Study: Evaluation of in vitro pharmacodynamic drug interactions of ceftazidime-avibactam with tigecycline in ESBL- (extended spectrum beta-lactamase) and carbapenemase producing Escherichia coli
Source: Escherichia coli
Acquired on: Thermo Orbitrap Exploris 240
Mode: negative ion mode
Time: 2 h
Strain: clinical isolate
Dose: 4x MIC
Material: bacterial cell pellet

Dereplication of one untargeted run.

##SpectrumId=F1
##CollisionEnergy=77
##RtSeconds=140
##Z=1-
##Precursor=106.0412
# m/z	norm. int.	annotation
41.0146	429
64.0196	75	C4H2N- (CH2N2 lost)
65.0146	119	C3HN2- (C2H3N lost)
106.0413	999	C5H4N3- precursor
ID: Composition C5H4N3-; not identified further. May be an in-source fragment.

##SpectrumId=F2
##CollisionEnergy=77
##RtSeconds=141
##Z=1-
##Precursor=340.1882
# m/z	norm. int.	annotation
50.0063	116
70.9390	124
116.0716	999	C5H10NO2-
130.0873	339	C6H12NO2-
180.1036	164	C10H14NO2-
183.1150	139	C9H15N2O2-
209.0963	193	C13H11N3-•
223.1094	406	C11H15N2O3-
296.1981	253	C15H26N3O3- (CO2 lost)
340.1892	515	C16H26N3O5- precursor
ID: Composition C16H26N3O5-; not identified further.

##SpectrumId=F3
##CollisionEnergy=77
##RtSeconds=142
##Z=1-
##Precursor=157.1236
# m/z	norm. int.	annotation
45.9023	81
59.0139	999	C2H3O2- (C7H14 lost)
112.9224	138
157.1239	544	C9H17O2- precursor
ID: Likely formula C9H18O2 ([M-H]-, ion C9H17O2-).
Ranked candidates for C9H18O2 [M-H]-: Heptyl acetate, CCCCCCCOC(C)=O: 0.34; something else: 0.66

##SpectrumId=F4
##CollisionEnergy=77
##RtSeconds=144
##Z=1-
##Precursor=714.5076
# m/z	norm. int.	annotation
78.9591	168	O3P-
140.0119	55	C2H7NO4P-
253.2174	999	C16H29O2-
281.2487	452	C18H33O2-
ID: Head-group and chain ions give phosphatidylethanolamine: PE 16:1_18:1, C39H74NO8P, [M-H]-.

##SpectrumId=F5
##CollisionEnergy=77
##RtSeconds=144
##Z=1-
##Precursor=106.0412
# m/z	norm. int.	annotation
41.0145	275
64.0196	44	C4H2N- (CH2N2 lost)
65.0147	86	C3HN2- (C2H3N lost)
89.0281	44
91.8855	35
106.0413	999	C5H4N3- precursor
ID: Likely formula C5H5N3 ([M-H]-, ion C5H4N3-).
Ranked candidates for C5H5N3 [M-H]-: 5-ethynyl-1H-imidazol-2-amine, C#Cc1cnc(N)[nH]1: 0.11; CC(CC#N)=NC#N (in silico): 0.04; something else: 0.85

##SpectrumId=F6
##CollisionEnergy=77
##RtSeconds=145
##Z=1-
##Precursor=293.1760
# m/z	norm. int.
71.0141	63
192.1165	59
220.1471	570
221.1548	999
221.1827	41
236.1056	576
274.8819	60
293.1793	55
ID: Not annotated.

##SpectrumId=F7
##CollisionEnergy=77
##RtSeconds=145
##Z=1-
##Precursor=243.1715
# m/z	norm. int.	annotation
74.0322	213
130.0880	578	C6H12NO2-
199.1823	569	C11H23N2O- (CO2 lost)
243.1713	999	C12H23N2O3- precursor
ID: Likely formula C12H24N2O3 ([M-H]-, ion C12H23N2O3-). Likely class: Carboxylic acids and derivatives.
Ranked candidates for C12H24N2O3 [M-H]-: H-Leu-Ile-OH, CCC(C)C(NC(=O)C(N)CC(C)C)C(=O)O: 0.08; Leucylleucine, CC(C)CC(N)C(=O)NC(CC(C)C)C(=O)O: 0.06; something else: 0.86

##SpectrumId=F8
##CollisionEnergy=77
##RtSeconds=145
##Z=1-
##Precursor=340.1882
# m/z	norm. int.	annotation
116.0720	999	C5H10NO2-
130.0876	460	C6H12NO2-
130.9793	81
180.1035	183	C10H14NO2-
183.1148	97	C9H15N2O2-
185.1665	110	C10H21N2O-
223.1092	280	C11H15N2O3-
296.1982	358	C15H26N3O3- (CO2 lost)
340.1902	360	C16H26N3O5- precursor
ID: Composition C16H26N3O5-; not identified further.

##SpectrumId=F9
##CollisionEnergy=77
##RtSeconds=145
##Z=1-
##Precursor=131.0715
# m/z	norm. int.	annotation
41.0533	54
85.0660	998	C5H9O- (CH2O2 lost)
111.1294	65
122.0202	69
122.9758	61
131.0716	999	C6H11O3- precursor
ID: Composition C6H11O3-; not identified further.

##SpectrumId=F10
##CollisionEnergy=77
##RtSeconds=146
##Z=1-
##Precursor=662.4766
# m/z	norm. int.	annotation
78.9593	116	O3P-
140.0120	56	C2H7NO4P-
227.2018	999	C14H27O2-
255.2326	324	C16H31O2-
ID: Fragments are those of a phosphatidylethanolamine. Mass fits PE 14:0_16:0, C35H70NO8P, as [M-H]-. Branching and the place of the chain on the backbone are not determined.

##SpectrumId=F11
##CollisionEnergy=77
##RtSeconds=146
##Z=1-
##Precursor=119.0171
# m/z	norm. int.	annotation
47.9554	50
59.9674	72
60.9754	191	CHOS- (C3H6O lost)
64.9063	54
76.9702	480	CHO2S- (C3H6 lost)
94.9809	58
119.0173	999	C4H7O2S- precursor
ID: Best ion formula, uncertain: C4H7O2S-. Likely class: Sulfonyls.

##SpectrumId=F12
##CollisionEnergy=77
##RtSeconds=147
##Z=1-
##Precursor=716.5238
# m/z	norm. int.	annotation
78.9592	171	O3P-
140.0124	45	C2H7NO4P-
196.0383	40	C5H11NO5P-
253.2172	91	C16H29O2-
255.2330	385	C16H31O2-
281.2487	999	C18H33O2-
ID: phosphatidylethanolamine; PE 16:0_18:1; C39H76NO8P; [M-H]-. Chain lengths come from the fragments; sn-positions and double-bond positions are open.
